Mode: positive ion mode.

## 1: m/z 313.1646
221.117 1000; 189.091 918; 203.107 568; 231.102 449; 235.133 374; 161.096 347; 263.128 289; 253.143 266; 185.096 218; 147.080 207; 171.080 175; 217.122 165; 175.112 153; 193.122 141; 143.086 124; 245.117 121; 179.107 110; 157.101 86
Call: Ion formula C16H25O6+; adduct and structure open. tR 457 s.
Peaks:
- m/z 143.086 C11H11+ loss of C5H14O6
- m/z 147.080 C10H11O+ loss of C6H14O5
- m/z 157.101 C12H13+ loss of C4H12O6
- m/z 161.096 C11H13O+ loss of C5H12O5
- m/z 171.080 C12H11O+ loss of C4H14O5
- m/z 175.112 C12H15O+ loss of C4H10O5
- m/z 179.107 C11H15O2+ loss of C5H10O4
- m/z 185.096 C13H13O+ loss of C3H12O5
- m/z 193.122 C12H17O2+ loss of C4H8O4
- m/z 203.107 C13H15O2+ loss of C3H10O4
- m/z 217.122 C14H17O2+ loss of C2H8O4
- m/z 221.117 C13H17O3+ loss of C3H8O3
- m/z 231.102 C14H15O3+ loss of C2H10O3
- m/z 235.133 C14H19O3+ loss of C2H6O3
- m/z 245.117 C15H17O3+ loss of CH8O3
- m/z 253.143 C14H21O4+ loss of C2H4O2
- m/z 263.128 C15H19O4+ loss of CH6O2

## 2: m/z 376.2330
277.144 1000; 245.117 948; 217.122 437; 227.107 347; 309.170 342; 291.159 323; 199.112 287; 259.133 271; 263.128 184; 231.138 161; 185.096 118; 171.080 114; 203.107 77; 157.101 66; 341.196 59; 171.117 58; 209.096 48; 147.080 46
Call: C18H34NO7+; most likely C18H30O7 as [M+NH4]+. No structure assigned. tR 458 s.
Peaks:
- m/z 147.080 C10H11O+
- m/z 157.101 C12H13+
- m/z 171.080 C12H11O+
- m/z 171.117 C13H15+
- m/z 185.096 C13H13O+ loss of C5H21NO6
- m/z 199.112 C14H15O+ loss of C4H19NO6
- m/z 203.107 C13H15O2+ loss of C5H19NO5
- m/z 231.138 C15H19O2+ loss of C3H15NO5
- m/z 245.117 C15H17O3+ loss of C3H17NO4
- m/z 259.133 C16H19O3+ loss of C2H15NO4
- m/z 263.128 C15H19O4+ loss of C3H15NO3
- m/z 277.144 C16H21O4+ loss of C2H13NO3
- m/z 291.159 C17H23O4+ loss of CH11NO3
- m/z 309.170 C17H25O5+ loss of CH9NO2
- m/z 341.196 C18H29O6+ loss of H2O + NH3

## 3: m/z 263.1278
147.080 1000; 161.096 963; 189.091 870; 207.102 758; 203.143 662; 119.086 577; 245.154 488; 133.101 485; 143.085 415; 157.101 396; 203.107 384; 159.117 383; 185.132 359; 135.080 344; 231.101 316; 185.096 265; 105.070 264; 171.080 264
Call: Ion formula probably C15H19O4+. May be an in-source fragment. tR 458 s.
Peaks:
- m/z 105.070 C8H9+ loss of C7H10O4
- m/z 119.086 C9H11+ loss of C6H8O4
- m/z 133.101 C10H13+ loss of C5H6O4
- m/z 135.080 C9H11O+ loss of C6H8O3
- m/z 143.085 C11H11+ loss of C4H8O4
- m/z 147.080 C10H11O+ loss of C5H8O3
- m/z 157.101 C12H13+ loss of C3H6O4
- m/z 159.117 C12H15+ loss of C3H4O4
- m/z 161.096 C11H13O+ loss of C4H6O3
- m/z 171.080 C12H11O+ loss of C3H8O3
- m/z 185.096 C13H13O+ loss of C2H6O3
- m/z 185.132 C14H17+ loss of CH2O4
- m/z 189.091 C12H13O2+ loss of C3H6O2
- m/z 203.107 C13H15O2+ loss of C2H4O2
- m/z 207.102 C12H15O3+ loss of C3H4O
- m/z 231.101 C14H15O3+ loss of CH4O

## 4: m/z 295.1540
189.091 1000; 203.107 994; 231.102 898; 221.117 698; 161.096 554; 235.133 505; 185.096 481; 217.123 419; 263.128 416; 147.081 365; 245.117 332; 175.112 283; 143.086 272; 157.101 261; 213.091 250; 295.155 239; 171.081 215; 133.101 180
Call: Ion formula C16H23O5+; adduct and structure open. tR 459 s.
Peaks:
- m/z 133.101 C10H13+ loss of C6H10O5
- m/z 143.086 C11H11+ loss of C5H12O5
- m/z 147.081 C10H11O+ loss of C6H12O4
- m/z 157.101 C12H13+ loss of C4H10O5
- m/z 161.096 C11H13O+ loss of C5H10O4
- m/z 175.112 C12H15O+ loss of C4H8O4
- m/z 185.096 C13H13O+ loss of C3H10O4
- m/z 189.091 C12H13O2+ loss of C4H10O3
- m/z 203.107 C13H15O2+ loss of C3H8O3
- m/z 213.091 C14H13O2+ loss of C2H10O3
- m/z 217.123 C14H17O2+ loss of C2H6O3
- m/z 221.117 C13H17O3+ loss of C3H6O2
- m/z 231.102 C14H15O3+ loss of C2H8O2
- m/z 235.133 C14H19O3+ loss of C2H4O2
- m/z 245.117 C15H17O3+ loss of CH6O2
- m/z 263.128 C15H19O4+ loss of CH4O
- m/z 295.155 precursor

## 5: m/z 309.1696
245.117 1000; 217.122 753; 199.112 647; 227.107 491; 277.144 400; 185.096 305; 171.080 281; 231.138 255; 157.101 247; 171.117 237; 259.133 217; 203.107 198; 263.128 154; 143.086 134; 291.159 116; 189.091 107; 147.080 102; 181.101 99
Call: Ion formula C17H25O5+; adduct and structure open. tR 459 s.
Peaks:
- m/z 143.086 C11H11+ loss of C6H14O5
- m/z 147.080 C10H11O+ loss of C7H14O4
- m/z 157.101 C12H13+ loss of C5H12O5
- m/z 171.117 C13H15+ loss of C4H10O5
- m/z 181.101 C14H13+ loss of C3H12O5
- m/z 189.091 C12H13O2+ loss of C5H12O3
- m/z 199.112 C14H15O+ loss of C3H10O4
- m/z 203.107 C13H15O2+ loss of C4H10O3
- m/z 217.122 C14H17O2+ loss of C3H8O3
- m/z 227.107 C15H15O2+ loss of C2H10O3
- m/z 231.138 C15H19O2+ loss of C2H6O3
- m/z 245.117 C15H17O3+ loss of C2H8O2
- m/z 259.133 C16H19O3+ loss of CH6O2
- m/z 263.128 C15H19O4+ loss of C2H6O
- m/z 277.144 C16H21O4+ loss of CH4O
- m/z 291.159 C17H23O4+ loss of H2O

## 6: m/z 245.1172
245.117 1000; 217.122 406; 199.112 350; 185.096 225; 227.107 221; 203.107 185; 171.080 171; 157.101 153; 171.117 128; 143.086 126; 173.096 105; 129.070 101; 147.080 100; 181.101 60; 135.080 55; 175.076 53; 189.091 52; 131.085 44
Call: Ion formula C15H17O3+; adduct and structure open. tR 459 s.
Peaks:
- m/z 129.070 C10H9+ loss of C5H8O3
- m/z 131.085 C10H11+ loss of C5H6O3
- m/z 135.080 C9H11O+ loss of C6H6O2
- m/z 143.086 C11H11+ loss of C4H6O3
- m/z 147.080 C10H11O+ loss of C5H6O2
- m/z 157.101 C12H13+ loss of C3H4O3
- m/z 171.080 C12H11O+ loss of C3H6O2
- m/z 171.117 C13H15+ loss of C2H2O3
- m/z 173.096 C12H13O+ loss of C3H4O2
- m/z 175.076 C11H11O2+ loss of C4H6O
- m/z 181.101 C14H13+ loss of CH2O2 + H2O
- m/z 185.096 C13H13O+ loss of C2H4O2
- m/z 189.091 C12H13O2+ loss of C3H4O
- m/z 199.112 C14H15O+ loss of CH2O2
- m/z 203.107 C13H15O2+ loss of C2H2O
- m/z 217.122 C14H17O2+ loss of CO
- m/z 227.107 C15H15O2+ loss of H2O
- m/z 245.117 precursor

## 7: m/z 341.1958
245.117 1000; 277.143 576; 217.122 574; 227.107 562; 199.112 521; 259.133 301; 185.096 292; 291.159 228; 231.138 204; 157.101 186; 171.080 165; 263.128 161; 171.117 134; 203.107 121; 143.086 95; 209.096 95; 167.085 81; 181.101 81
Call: C18H29O6+; most likely C18H28O6 as [M+H]+. No structure assigned. tR 460 s.
Peaks:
- m/z 143.086 C11H11+ loss of C7H18O6
- m/z 157.101 C12H13+ loss of C6H16O6
- m/z 167.085 C13H11+ loss of C5H18O6
- m/z 171.080 C12H11O+ loss of C6H18O5
- m/z 171.117 C13H15+ loss of C5H14O6
- m/z 181.101 C14H13+ loss of C4H16O6
- m/z 185.096 C13H13O+ loss of C5H16O5
- m/z 209.096 C15H13O+ loss of C3H16O5
- m/z 227.107 C15H15O2+ loss of C3H14O4
- m/z 231.138 C15H19O2+ loss of C3H10O4
- m/z 245.117 C15H17O3+ loss of C3H12O3
- m/z 259.133 C16H19O3+ loss of C2H10O3
- m/z 263.128 C15H19O4+ loss of C3H10O2
- m/z 277.143 C16H21O4+ loss of C2H8O2
- m/z 291.159 C17H23O4+ loss of CH6O2

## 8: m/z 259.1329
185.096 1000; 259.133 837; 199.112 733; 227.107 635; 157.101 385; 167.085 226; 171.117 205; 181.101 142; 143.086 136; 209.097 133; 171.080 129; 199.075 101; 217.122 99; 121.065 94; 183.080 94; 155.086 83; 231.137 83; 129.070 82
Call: Ion formula C16H19O3+; adduct and structure open. tR 460 s.
Peaks:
- m/z 121.065 C8H9O+ loss of C8H10O2
- m/z 129.070 C10H9+ loss of C6H10O3
- m/z 143.086 C11H11+ loss of C5H8O3
- m/z 155.086 C12H11+ loss of C4H8O3
- m/z 157.101 C12H13+ loss of C4H6O3
- m/z 167.085 C13H11+ loss of C3H8O3
- m/z 171.080 C12H11O+ loss of C4H8O2
- m/z 171.117 C13H15+ loss of C3H4O3
- m/z 181.101 C14H13+ loss of C2H6O3
- m/z 183.080 C13H11O+ loss of C3H8O2
- m/z 185.096 C13H13O+ loss of C3H6O2
- m/z 199.075 C13H11O2+ loss of C3H8O
- m/z 199.112 C14H15O+ loss of C2H4O2
- m/z 209.097 C15H13O+ loss of CH6O2
- m/z 217.122 C14H17O2+ loss of C2H2O
- m/z 227.107 C15H15O2+ loss of CH4O
- m/z 259.133 precursor

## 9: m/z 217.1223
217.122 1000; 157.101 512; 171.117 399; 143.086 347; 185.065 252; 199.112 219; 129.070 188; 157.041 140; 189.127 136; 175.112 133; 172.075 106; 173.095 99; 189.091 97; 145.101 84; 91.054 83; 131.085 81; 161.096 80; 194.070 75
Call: Ion formula C14H17O2+; adduct and structure open. tR 461 s.
Peaks:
- m/z 91.054 C7H7+ loss of C7H10O2
- m/z 129.070 C10H9+ loss of C4H8O2
- m/z 131.085 C10H11+ loss of C4H6O2
- m/z 143.086 C11H11+ loss of C3H6O2
- m/z 145.101 C11H13+ loss of C3H4O2
- m/z 157.101 C12H13+ loss of C2H4O2
- m/z 161.096 C11H13O+ loss of C3H4O
- m/z 171.117 C13H15+ loss of CH2O2
- m/z 173.095 C12H13O+ loss of C2H4O
- m/z 175.112 C12H15O+ loss of C2H2O
- m/z 189.091 C12H13O2+ loss of C2H4
- m/z 189.127 C13H17O+ loss of CO
- m/z 199.112 C14H15O+ loss of H2O
- m/z 217.122 precursor

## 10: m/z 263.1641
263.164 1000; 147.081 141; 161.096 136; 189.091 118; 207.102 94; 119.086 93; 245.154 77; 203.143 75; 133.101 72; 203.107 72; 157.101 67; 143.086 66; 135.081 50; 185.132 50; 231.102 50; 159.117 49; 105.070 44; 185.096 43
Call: Ion formula C16H23O3+; adduct and structure open. tR 461 s.
Peaks:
- m/z 105.070 C8H9+ loss of C8H14O3
- m/z 119.086 C9H11+ loss of C7H12O3
- m/z 133.101 C10H13+ loss of C6H10O3
- m/z 135.081 C9H11O+ loss of C7H12O2
- m/z 143.086 C11H11+ loss of C5H12O3
- m/z 147.081 C10H11O+ loss of C6H12O2
- m/z 157.101 C12H13+ loss of C4H10O3
- m/z 159.117 C12H15+ loss of C4H8O3
- m/z 161.096 C11H13O+ loss of C5H10O2
- m/z 185.096 C13H13O+ loss of C3H10O2
- m/z 185.132 C14H17+ loss of C2H6O3
- m/z 189.091 C12H13O2+ loss of C4H10O
- m/z 203.107 C13H15O2+ loss of C3H8O
- m/z 203.143 C14H19O+ loss of C2H4O2
- m/z 207.102 C12H15O3+ loss of C4H8
- m/z 245.154 C16H21O2+ loss of H2O
- m/z 263.164 precursor

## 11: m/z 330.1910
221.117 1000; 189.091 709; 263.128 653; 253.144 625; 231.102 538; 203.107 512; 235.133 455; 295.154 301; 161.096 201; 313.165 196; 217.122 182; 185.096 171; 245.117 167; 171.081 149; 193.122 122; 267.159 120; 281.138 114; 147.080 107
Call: C16H28NO6+; most likely C16H24O6 as [M+NH4]+. No structure assigned. tR 462 s.
Peaks:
- m/z 147.080 C10H11O+ loss of C6H17NO5
- m/z 161.096 C11H13O+ loss of C5H15NO5
- m/z 171.081 C12H11O+ loss of C4H17NO5
- m/z 185.096 C13H13O+ loss of C3H15NO5
- m/z 193.122 C12H17O2+ loss of C4H11NO4
- m/z 203.107 C13H15O2+ loss of C3H13NO4
- m/z 217.122 C14H17O2+ loss of C2H11NO4
- m/z 221.117 C13H17O3+ loss of C3H11NO3
- m/z 231.102 C14H15O3+ loss of C2H13NO3
- m/z 235.133 C14H19O3+ loss of C2H9NO3
- m/z 245.117 C15H17O3+ loss of CH11NO3
- m/z 253.144 C14H21O4+ loss of C2H7NO2
- m/z 263.128 C15H19O4+ loss of CH9NO2
- m/z 267.159 C15H23O4+ loss of CH5NO2
- m/z 281.138 C15H21O5+ loss of CH7NO
- m/z 295.154 C16H23O5+ loss of H2O + NH3
- m/z 313.165 C16H25O6+ loss of NH3

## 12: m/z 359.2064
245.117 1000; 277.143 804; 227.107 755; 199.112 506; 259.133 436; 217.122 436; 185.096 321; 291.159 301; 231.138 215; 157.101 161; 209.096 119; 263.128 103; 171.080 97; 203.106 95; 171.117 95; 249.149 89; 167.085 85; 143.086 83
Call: C18H31O7+; most likely C18H30O7 as [M+H]+. No structure assigned. tR 464 s.
Peaks:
- m/z 143.086 C11H11+
- m/z 157.101 C12H13+
- m/z 167.085 C13H11+ loss of C5H20O7
- m/z 171.080 C12H11O+ loss of C6H20O6
- m/z 171.117 C13H15+ loss of C5H16O7
- m/z 185.096 C13H13O+ loss of C5H18O6
- m/z 227.107 C15H15O2+ loss of C3H16O5
- m/z 231.138 C15H19O2+ loss of C3H12O5
- m/z 245.117 C15H17O3+ loss of C3H14O4
- m/z 249.149 C15H21O3+ loss of C3H10O4
- m/z 259.133 C16H19O3+ loss of C2H12O4
- m/z 263.128 C15H19O4+ loss of C3H12O3
- m/z 277.143 C16H21O4+ loss of C2H10O3
- m/z 291.159 C17H23O4+ loss of CH8O3

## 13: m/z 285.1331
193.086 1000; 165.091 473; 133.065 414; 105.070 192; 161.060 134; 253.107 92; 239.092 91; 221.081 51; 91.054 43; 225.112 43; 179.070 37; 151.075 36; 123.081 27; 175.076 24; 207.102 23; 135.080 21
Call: C14H21O6+; most likely C14H20O6 as [M+H]+. No structure assigned. tR 465 s.
Peaks:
- m/z 91.054 C7H7+ loss of C7H14O6
- m/z 105.070 C8H9+ loss of C6H12O6
- m/z 133.065 C9H9O+ loss of C5H12O5
- m/z 165.091 C10H13O2+ loss of C4H8O4
- m/z 193.086 C11H13O3+ loss of C3H8O3
- m/z 221.081 C12H13O4+ loss of C2H8O2
- m/z 225.112 C12H17O4+ loss of C2H4O2
- m/z 239.092 C12H15O5+ loss of C2H6O
- m/z 253.107 C13H17O5+ loss of CH4O

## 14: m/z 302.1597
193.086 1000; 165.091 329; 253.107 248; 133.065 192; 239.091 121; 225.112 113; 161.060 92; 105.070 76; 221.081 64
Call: C14H24NO6+; most likely C14H20O6 as [M+NH4]+. No structure assigned. tR 466 s.
Possible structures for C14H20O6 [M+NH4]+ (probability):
- 13% trimethyl (2S,3S)-bicyclo[2.2.2]octane-1,2,3-tricarboxylate, COC(=O)C1C2CCC(C(=O)OC)(CC2)C1C(=O)OC
- 87% not listed
Peaks:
- m/z 105.070 C8H9+ loss of C6H15NO6
- m/z 133.065 C9H9O+ loss of C5H15NO5
- m/z 161.060 C10H9O2+ loss of C4H15NO4
- m/z 165.091 C10H13O2+ loss of C4H11NO4
- m/z 193.086 C11H13O3+ loss of C3H11NO3
- m/z 221.081 C12H13O4+ loss of C2H11NO2
- m/z 225.112 C12H17O4+ loss of C2H7NO2
- m/z 239.091 C12H15O5+ loss of C2H9NO
- m/z 253.107 C13H17O5+ loss of CH7NO

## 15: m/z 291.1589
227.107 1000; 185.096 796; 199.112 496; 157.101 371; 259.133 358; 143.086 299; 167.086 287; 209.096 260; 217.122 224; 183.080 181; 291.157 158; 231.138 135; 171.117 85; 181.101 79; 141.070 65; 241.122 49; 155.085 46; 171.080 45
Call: Ion formula C17H23O4+; adduct and structure open. tR 466 s.
Peaks:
- m/z 141.070 C11H9+ loss of C6H14O4
- m/z 143.086 C11H11+ loss of C6H12O4
- m/z 155.085 C12H11+ loss of C5H12O4
- m/z 157.101 C12H13+ loss of C5H10O4
- m/z 171.080 C12H11O+ loss of C5H12O3
- m/z 171.117 C13H15+ loss of C4H8O4
- m/z 181.101 C14H13+ loss of C3H10O4
- m/z 185.096 C13H13O+ loss of C4H10O3
- m/z 199.112 C14H15O+ loss of C3H8O3
- m/z 209.096 C15H13O+ loss of C2H10O3
- m/z 217.122 C14H17O2+ loss of C3H6O2
- m/z 227.107 C15H15O2+ loss of C2H8O2
- m/z 231.138 C15H19O2+ loss of C2H4O2
- m/z 241.122 C16H17O2+ loss of CH6O2
- m/z 259.133 C16H19O3+ loss of CH4O
- m/z 291.157 precursor

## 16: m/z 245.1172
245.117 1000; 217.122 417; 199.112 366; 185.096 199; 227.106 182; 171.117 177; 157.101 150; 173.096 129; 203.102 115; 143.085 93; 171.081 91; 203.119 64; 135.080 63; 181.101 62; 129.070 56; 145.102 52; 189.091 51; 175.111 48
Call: Ion formula C15H17O3+; adduct and structure open. Likely class: Prenol lipids. tR 466 s.
Peaks:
- m/z 129.070 C10H9+ loss of C5H8O3
- m/z 135.080 C9H11O+ loss of C6H6O2
- m/z 143.085 C11H11+ loss of C4H6O3
- m/z 145.102 C11H13+ loss of C4H4O3
- m/z 157.101 C12H13+ loss of C3H4O3
- m/z 171.081 C12H11O+ loss of C3H6O2
- m/z 171.117 C13H15+ loss of C2H2O3
- m/z 173.096 C12H13O+ loss of C3H4O2
- m/z 175.111 C12H15O+ loss of C3H2O2
- m/z 181.101 C14H13+ loss of CH2O2 + H2O
- m/z 185.096 C13H13O+ loss of C2H4O2
- m/z 189.091 C12H13O2+ loss of C3H4O
- m/z 199.112 C14H15O+ loss of CH2O2
- m/z 217.122 C14H17O2+ loss of CO
- m/z 227.106 C15H15O2+ loss of H2O
- m/z 245.117 precursor

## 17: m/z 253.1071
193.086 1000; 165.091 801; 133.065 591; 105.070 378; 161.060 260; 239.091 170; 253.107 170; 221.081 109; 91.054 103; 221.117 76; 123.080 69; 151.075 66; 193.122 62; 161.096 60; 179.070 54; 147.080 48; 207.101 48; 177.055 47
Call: Ion formula C13H17O5+; adduct and structure open. Possibly an in-source product of scan 14. tR 467 s.
Peaks:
- m/z 91.054 C7H7+ loss of C6H10O5
- m/z 105.070 C8H9+ loss of C5H8O5
- m/z 123.080 C8H11O+ loss of C5H6O4
- m/z 133.065 C9H9O+ loss of C4H8O4
- m/z 147.080 C10H11O+ loss of C3H6O4
- m/z 151.075 C9H11O2+ loss of C4H6O3
- m/z 161.060 C10H9O2+ loss of C3H8O3
- m/z 161.096 C11H13O+ loss of C2H4O4
- m/z 165.091 C10H13O2+ loss of C3H4O3
- m/z 177.055 C10H9O3+ loss of C3H8O2
- m/z 179.070 C10H11O3+ loss of C3H6O2
- m/z 193.086 C11H13O3+ loss of C2H4O2
- m/z 207.101 C12H15O3+ loss of CH2O2
- m/z 221.081 C12H13O4+ loss of CH4O
- m/z 239.091 C12H15O5+ loss of CH2
- m/z 253.107 precursor

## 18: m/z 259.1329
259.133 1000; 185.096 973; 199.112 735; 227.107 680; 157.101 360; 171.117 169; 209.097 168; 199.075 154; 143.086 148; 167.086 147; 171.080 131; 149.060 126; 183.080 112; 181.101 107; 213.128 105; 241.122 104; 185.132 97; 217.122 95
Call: Ion formula C16H19O3+; adduct and structure open. tR 467 s.
Peaks:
- m/z 143.086 C11H11+ loss of C5H8O3
- m/z 149.060 C9H9O2+ loss of C7H10O
- m/z 157.101 C12H13+ loss of C4H6O3
- m/z 167.086 C13H11+ loss of C3H8O3
- m/z 171.080 C12H11O+ loss of C4H8O2
- m/z 171.117 C13H15+ loss of C3H4O3
- m/z 181.101 C14H13+ loss of C2H6O3
- m/z 183.080 C13H11O+ loss of C3H8O2
- m/z 185.096 C13H13O+ loss of C3H6O2
- m/z 185.132 C14H17+ loss of C2H2O3
- m/z 199.075 C13H11O2+ loss of C3H8O
- m/z 199.112 C14H15O+ loss of C2H4O2
- m/z 213.128 C15H17O+ loss of CH2O2
- m/z 217.122 C14H17O2+ loss of C2H2O
- m/z 227.107 C15H15O2+ loss of CH4O
- m/z 241.122 C16H17O2+ loss of H2O
- m/z 259.133 precursor

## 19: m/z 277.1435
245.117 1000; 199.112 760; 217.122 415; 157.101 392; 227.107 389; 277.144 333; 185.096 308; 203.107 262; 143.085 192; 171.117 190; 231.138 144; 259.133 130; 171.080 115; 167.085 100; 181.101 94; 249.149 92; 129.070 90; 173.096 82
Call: Ion formula C16H21O4+; adduct and structure open. tR 467 s.
Peaks:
- m/z 129.070 C10H9+ loss of C6H12O4
- m/z 143.085 C11H11+ loss of C5H10O4
- m/z 157.101 C12H13+ loss of C4H8O4
- m/z 167.085 C13H11+ loss of C3H10O4
- m/z 171.080 C12H11O+ loss of C4H10O3
- m/z 171.117 C13H15+ loss of C3H6O4
- m/z 173.096 C12H13O+ loss of C4H8O3
- m/z 181.101 C14H13+ loss of C2H8O4
- m/z 185.096 C13H13O+ loss of C3H8O3
- m/z 199.112 C14H15O+ loss of C2H6O3
- m/z 203.107 C13H15O2+ loss of C3H6O2
- m/z 217.122 C14H17O2+ loss of C2H4O2
- m/z 227.107 C15H15O2+ loss of CH6O2
- m/z 231.138 C15H19O2+ loss of CH2O2
- m/z 245.117 C15H17O3+ loss of CH4O
- m/z 249.149 C15H21O3+ loss of CO
- m/z 259.133 C16H19O3+ loss of H2O
- m/z 277.144 precursor

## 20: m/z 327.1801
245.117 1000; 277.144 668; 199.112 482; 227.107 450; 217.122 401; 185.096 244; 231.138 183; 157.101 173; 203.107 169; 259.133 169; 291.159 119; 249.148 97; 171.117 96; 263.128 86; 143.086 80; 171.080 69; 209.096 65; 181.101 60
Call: Ion formula C17H27O6+; adduct and structure open. tR 468 s.
Peaks:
- m/z 143.086 C11H11+ loss of C6H16O6
- m/z 157.101 C12H13+ loss of C5H14O6
- m/z 171.080 C12H11O+ loss of C5H16O5
- m/z 171.117 C13H15+ loss of C4H12O6
- m/z 181.101 C14H13+ loss of C3H14O6
- m/z 199.112 C14H15O+ loss of C3H12O5
- m/z 209.096 C15H13O+ loss of C2H14O5
- m/z 217.122 C14H17O2+ loss of C3H10O4
- m/z 227.107 C15H15O2+ loss of C2H12O4
- m/z 231.138 C15H19O2+ loss of C2H8O4
- m/z 245.117 C15H17O3+ loss of C2H10O3
- m/z 249.148 C15H21O3+ loss of C2H6O3
- m/z 259.133 C16H19O3+ loss of CH8O3
- m/z 263.128 C15H19O4+ loss of C2H8O2
- m/z 277.144 C16H21O4+ loss of CH6O2
- m/z 291.159 C17H23O4+ loss of 2 H2O

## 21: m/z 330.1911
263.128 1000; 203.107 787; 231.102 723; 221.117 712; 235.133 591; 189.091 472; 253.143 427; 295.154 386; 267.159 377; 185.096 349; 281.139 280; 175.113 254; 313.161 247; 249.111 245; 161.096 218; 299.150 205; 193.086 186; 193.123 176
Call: C16H28NO6+; most likely C16H24O6 as [M+NH4]+. No structure assigned. tR 468 s.
Peaks:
- m/z 161.096 C11H13O+ loss of C5H15NO5
- m/z 175.113 C12H15O+ loss of C4H13NO5
- m/z 185.096 C13H13O+ loss of C3H15NO5
- m/z 193.123 C12H17O2+ loss of C4H11NO4
- m/z 203.107 C13H15O2+ loss of C3H13NO4
- m/z 221.117 C13H17O3+ loss of C3H11NO3
- m/z 231.102 C14H15O3+ loss of C2H13NO3
- m/z 235.133 C14H19O3+ loss of C2H9NO3
- m/z 253.143 C14H21O4+ loss of C2H7NO2
- m/z 263.128 C15H19O4+ loss of CH9NO2
- m/z 267.159 C15H23O4+ loss of CH5NO2
- m/z 281.139 C15H21O5+ loss of CH7NO
- m/z 295.154 C16H23O5+ loss of H2O + NH3
- m/z 299.150 C15H23O6+ loss of CH5N

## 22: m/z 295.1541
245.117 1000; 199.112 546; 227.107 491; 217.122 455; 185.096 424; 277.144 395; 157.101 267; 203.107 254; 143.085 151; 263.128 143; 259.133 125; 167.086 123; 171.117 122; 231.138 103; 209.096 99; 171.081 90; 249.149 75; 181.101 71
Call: Ion formula C16H23O5+; adduct and structure open. tR 469 s.
Peaks:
- m/z 143.085 C11H11+ loss of C5H12O5
- m/z 157.101 C12H13+ loss of C4H10O5
- m/z 167.086 C13H11+ loss of C3H12O5
- m/z 171.117 C13H15+ loss of C3H8O5
- m/z 181.101 C14H13+ loss of C2H10O5
- m/z 185.096 C13H13O+ loss of C3H10O4
- m/z 199.112 C14H15O+ loss of C2H8O4
- m/z 203.107 C13H15O2+ loss of C3H8O3
- m/z 209.096 C15H13O+ loss of CH10O4
- m/z 217.122 C14H17O2+ loss of C2H6O3
- m/z 227.107 C15H15O2+ loss of CH8O3
- m/z 231.138 C15H19O2+ loss of CH2O2 + H2O
- m/z 245.117 C15H17O3+ loss of CH6O2
- m/z 249.149 C15H21O3+ loss of CH2O2
- m/z 259.133 C16H19O3+ loss of 2 H2O
- m/z 263.128 C15H19O4+ loss of CH4O
- m/z 277.144 C16H21O4+ loss of H2O

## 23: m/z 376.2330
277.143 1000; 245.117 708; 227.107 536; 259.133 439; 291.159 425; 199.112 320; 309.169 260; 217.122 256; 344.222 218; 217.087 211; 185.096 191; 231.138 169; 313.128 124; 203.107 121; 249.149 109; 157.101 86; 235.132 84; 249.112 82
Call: C18H34NO7+; most likely C18H30O7 as [M+NH4]+. No structure assigned. tR 470 s.
Peaks:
- m/z 157.101 C12H13+
- m/z 185.096 C13H13O+ loss of C5H21NO6
- m/z 199.112 C14H15O+ loss of C4H19NO6
- m/z 203.107 C13H15O2+ loss of C5H19NO5
- m/z 231.138 C15H19O2+ loss of C3H15NO5
- m/z 245.117 C15H17O3+ loss of C3H17NO4
- m/z 249.149 C15H21O3+ loss of C3H13NO4
- m/z 259.133 C16H19O3+ loss of C2H15NO4
- m/z 277.143 C16H21O4+ loss of C2H13NO3
- m/z 291.159 C17H23O4+ loss of CH11NO3
- m/z 309.169 C17H25O5+ loss of CH9NO2

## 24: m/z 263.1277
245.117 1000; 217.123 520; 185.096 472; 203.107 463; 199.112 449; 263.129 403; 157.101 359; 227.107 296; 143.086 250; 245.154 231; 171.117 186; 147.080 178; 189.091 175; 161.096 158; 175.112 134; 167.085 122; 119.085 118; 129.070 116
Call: Ion formula C15H19O4+; adduct and structure open. tR 470 s.
Peaks:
- m/z 119.085 C9H11+ loss of C6H8O4
- m/z 129.070 C10H9+ loss of C5H10O4
- m/z 143.086 C11H11+ loss of C4H8O4
- m/z 147.080 C10H11O+ loss of C5H8O3
- m/z 157.101 C12H13+ loss of C3H6O4
- m/z 161.096 C11H13O+ loss of C4H6O3
- m/z 167.085 C13H11+ loss of C2H8O4
- m/z 171.117 C13H15+ loss of C2H4O4
- m/z 175.112 C12H15O+ loss of C3H4O3
- m/z 185.096 C13H13O+ loss of C2H6O3
- m/z 189.091 C12H13O2+ loss of C3H6O2
- m/z 199.112 C14H15O+ loss of CH2O2 + H2O
- m/z 203.107 C13H15O2+ loss of C2H4O2
- m/z 217.123 C14H17O2+ loss of CH2O2
- m/z 227.107 C15H15O2+ loss of 2 H2O
- m/z 245.117 C15H17O3+ loss of H2O
- m/z 263.129 precursor

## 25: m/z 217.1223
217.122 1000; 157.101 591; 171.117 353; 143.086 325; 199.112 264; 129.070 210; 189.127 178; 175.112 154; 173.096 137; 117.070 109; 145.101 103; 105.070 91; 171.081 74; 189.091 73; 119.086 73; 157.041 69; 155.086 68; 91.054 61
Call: Ion formula C14H17O2+; adduct and structure open. tR 470 s.
Peaks:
- m/z 91.054 C7H7+ loss of C7H10O2
- m/z 105.070 C8H9+ loss of C6H8O2
- m/z 117.070 C9H9+ loss of C5H8O2
- m/z 119.086 C9H11+ loss of C5H6O2
- m/z 129.070 C10H9+ loss of C4H8O2
- m/z 143.086 C11H11+ loss of C3H6O2
- m/z 145.101 C11H13+ loss of C3H4O2
- m/z 155.086 C12H11+ loss of C2H6O2
- m/z 157.101 C12H13+ loss of C2H4O2
- m/z 171.081 C12H11O+ loss of C2H6O
- m/z 171.117 C13H15+ loss of CH2O2
- m/z 173.096 C12H13O+ loss of C2H4O
- m/z 175.112 C12H15O+ loss of C2H2O
- m/z 189.091 C12H13O2+ loss of C2H4
- m/z 189.127 C13H17O+ loss of CO
- m/z 199.112 C14H15O+ loss of H2O
- m/z 217.122 precursor

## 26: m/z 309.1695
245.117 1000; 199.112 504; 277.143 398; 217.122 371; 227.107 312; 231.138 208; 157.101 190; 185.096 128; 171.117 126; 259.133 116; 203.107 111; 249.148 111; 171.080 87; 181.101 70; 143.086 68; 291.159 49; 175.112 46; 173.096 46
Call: Ion formula C17H25O5+; adduct and structure open. tR 471 s.
Peaks:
- m/z 143.086 C11H11+ loss of C6H14O5
- m/z 157.101 C12H13+ loss of C5H12O5
- m/z 171.117 C13H15+ loss of C4H10O5
- m/z 173.096 C12H13O+ loss of C5H12O4
- m/z 175.112 C12H15O+ loss of C5H10O4
- m/z 181.101 C14H13+ loss of C3H12O5
- m/z 199.112 C14H15O+ loss of C3H10O4
- m/z 203.107 C13H15O2+ loss of C4H10O3
- m/z 217.122 C14H17O2+ loss of C3H8O3
- m/z 227.107 C15H15O2+ loss of C2H10O3
- m/z 231.138 C15H19O2+ loss of C2H6O3
- m/z 245.117 C15H17O3+ loss of C2H8O2
- m/z 249.148 C15H21O3+ loss of C2H4O2
- m/z 259.133 C16H19O3+ loss of CH6O2
- m/z 277.143 C16H21O4+ loss of CH4O
- m/z 291.159 C17H23O4+ loss of H2O

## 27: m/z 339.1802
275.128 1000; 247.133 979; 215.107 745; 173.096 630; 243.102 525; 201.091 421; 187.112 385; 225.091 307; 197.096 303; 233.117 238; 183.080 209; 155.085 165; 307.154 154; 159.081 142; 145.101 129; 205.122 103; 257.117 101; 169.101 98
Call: C18H27O6+; most likely C18H26O6 as [M+H]+. No structure assigned. tR 472 s.
Peaks:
- m/z 145.101 C11H13+ loss of C7H14O6
- m/z 155.085 C12H11+ loss of C6H16O6
- m/z 159.081 C11H11O+ loss of C7H16O5
- m/z 169.101 C13H13+ loss of C5H14O6
- m/z 173.096 C12H13O+ loss of C6H14O5
- m/z 183.080 C13H11O+ loss of C5H16O5
- m/z 187.112 C13H15O+ loss of C5H12O5
- m/z 205.122 C13H17O2+ loss of C5H10O4
- m/z 225.091 C15H13O2+ loss of C3H14O4
- m/z 233.117 C14H17O3+ loss of C4H10O3
- m/z 243.102 C15H15O3+ loss of C3H12O3
- m/z 247.133 C15H19O3+ loss of C3H8O3
- m/z 257.117 C16H17O3+ loss of C2H10O3
- m/z 275.128 C16H19O4+ loss of C2H8O2
- m/z 307.154 C17H23O5+ loss of CH4O

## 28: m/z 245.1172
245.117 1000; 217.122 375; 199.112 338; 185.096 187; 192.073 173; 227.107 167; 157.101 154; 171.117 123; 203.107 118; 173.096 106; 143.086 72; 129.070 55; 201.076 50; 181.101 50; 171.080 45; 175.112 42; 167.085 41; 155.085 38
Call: Ion formula C15H17O3+; adduct and structure open. tR 472 s.
Peaks:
- m/z 129.070 C10H9+ loss of C5H8O3
- m/z 143.086 C11H11+ loss of C4H6O3
- m/z 155.085 C12H11+ loss of C3H6O3
- m/z 157.101 C12H13+ loss of C3H4O3
- m/z 167.085 C13H11+ loss of C2H6O3
- m/z 171.080 C12H11O+ loss of C3H6O2
- m/z 171.117 C13H15+ loss of C2H2O3
- m/z 173.096 C12H13O+ loss of C3H4O2
- m/z 175.112 C12H15O+ loss of C3H2O2
- m/z 181.101 C14H13+ loss of CH2O2 + H2O
- m/z 185.096 C13H13O+ loss of C2H4O2
- m/z 199.112 C14H15O+ loss of CH2O2
- m/z 203.107 C13H15O2+ loss of C2H2O
- m/z 217.122 C14H17O2+ loss of CO
- m/z 227.107 C15H15O2+ loss of H2O
- m/z 245.117 precursor

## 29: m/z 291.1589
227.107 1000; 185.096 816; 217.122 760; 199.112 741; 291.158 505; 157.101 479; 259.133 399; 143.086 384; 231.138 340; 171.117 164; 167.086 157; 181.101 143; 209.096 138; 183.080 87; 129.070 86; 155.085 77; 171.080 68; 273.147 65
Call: Ion formula C17H23O4+; adduct and structure open. tR 472 s.
Peaks:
- m/z 129.070 C10H9+ loss of C7H14O4
- m/z 143.086 C11H11+ loss of C6H12O4
- m/z 155.085 C12H11+ loss of C5H12O4
- m/z 157.101 C12H13+ loss of C5H10O4
- m/z 171.080 C12H11O+ loss of C5H12O3
- m/z 171.117 C13H15+ loss of C4H8O4
- m/z 181.101 C14H13+ loss of C3H10O4
- m/z 185.096 C13H13O+ loss of C4H10O3
- m/z 199.112 C14H15O+ loss of C3H8O3
- m/z 209.096 C15H13O+ loss of C2H10O3
- m/z 217.122 C14H17O2+ loss of C3H6O2
- m/z 227.107 C15H15O2+ loss of C2H8O2
- m/z 231.138 C15H19O2+ loss of C2H4O2
- m/z 259.133 C16H19O3+ loss of CH4O
- m/z 291.158 precursor

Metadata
Source given for the study: environmental samples
Instrument: Q Exactive
Study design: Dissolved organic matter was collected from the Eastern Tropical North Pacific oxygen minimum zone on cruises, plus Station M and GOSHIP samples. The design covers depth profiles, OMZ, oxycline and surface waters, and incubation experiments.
Extract: solid phase extraction (PPL), methanol
Material: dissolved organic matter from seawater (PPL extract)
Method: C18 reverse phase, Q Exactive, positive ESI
Study: Lab ETNP 2017 and 2018
Repository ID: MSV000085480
